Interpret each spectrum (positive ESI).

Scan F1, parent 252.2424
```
    98.0965 47 <C6H12N+ (loss of C9H18N2)>
    113.1073 24
    138.1278 89 <C9H16N+ (loss of C6H14N2)>
    140.1434 999 <C9H18N+ (loss of C6H12N2)>
    153.1386 456 <C9H17N2+ (loss of C6H13N)>
    155.1543 58 <C9H19N2+ (loss of C6H11N)>
    180.1746 144 <C12H22N+ (loss of C3H8N2)>
    195.1855 189 <C12H23N2+ (loss of C3H7N)>
    252.2439 220 <precursor>
```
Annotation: Ion C15H30N3+, likely [M+H]+ of C15H29N3; structure open. Retention 37.3 min.

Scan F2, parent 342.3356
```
    90.0550 13 <C3H8NO2+>
    298.3103 79 <C19H40NO+ (loss of C2H4O)>
    311.2944 180 <C20H39O2+ (loss of CH5N)>
    312.3256 12 <C20H42NO+ (loss of CH2O)>
    324.3264 11 <C21H42NO+ (loss of H2O)>
    342.3367 999 <precursor>
```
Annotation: Ion C21H44NO2+, likely [M+H]+ of C21H43NO2; structure open. Retention 37.3 min.

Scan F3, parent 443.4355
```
    95.0858 5
    109.1014 6
    115.0753 6
    123.1168 5
    132.1380 5
    149.0597 28
    233.1174 7
    326.3413 5
    386.3780 202 <C27H48N+ (loss of C3H7N)>
    426.4092 207 <C30H52N+ (loss of NH3)>
    443.4359 999 <precursor>
```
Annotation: Best formula C30H54N2 as [M+H]+; not identified further. Retention 37.3 min.

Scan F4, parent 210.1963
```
    96.0811 39
    98.0966 178 <C6H12N+ (loss of C6H12N2)>
    113.1075 141 <C6H13N2+ (loss of C6H11N)>
    138.1278 441 <C9H16N+ (loss of C3H8N2)>
    148.1124 30
    150.0915 21
    153.1387 999 <C9H17N2+ (loss of C3H7N)>
    192.1374 21
    193.1699 96 <C12H21N2+ (loss of NH3)>
    210.1964 201 <precursor>
```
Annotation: Ion C12H24N3+, likely [M+H]+ of C12H23N3; structure open. Retention 37.5 min.

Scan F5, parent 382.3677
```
    113.0597 22
    270.3153 33
    282.3158 44 <C19H40N+ (loss of C5H8O2)>
    322.3470 999 <C22H44N+ (loss of C2H4O2)>
    323.3309 404 <C22H43O+ (loss of C2H5NO)>
    340.3573 44 <C22H46NO+ (loss of C2H2O)>
    352.3579 41 <C23H46NO+ (loss of CH2O)>
    353.3609 126
    354.3675 42
    364.3573 186 <C24H46NO+ (loss of H2O)>
    382.3697 491 <precursor>
```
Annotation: Ion C24H48NO2+, likely [M+H]+ of C24H47NO2; structure open. Retention 37.5 min.

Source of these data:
Species: Homo sapiens
Mass spectrometer: LTQ Orbitrap Velos
Study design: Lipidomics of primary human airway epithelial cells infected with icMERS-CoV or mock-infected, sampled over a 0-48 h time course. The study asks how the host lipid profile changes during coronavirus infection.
Material: primary human airway epithelial cells
Method: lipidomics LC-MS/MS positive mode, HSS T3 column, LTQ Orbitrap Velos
Time: 12 h
Treatment: icMERS-CoV infection
Study: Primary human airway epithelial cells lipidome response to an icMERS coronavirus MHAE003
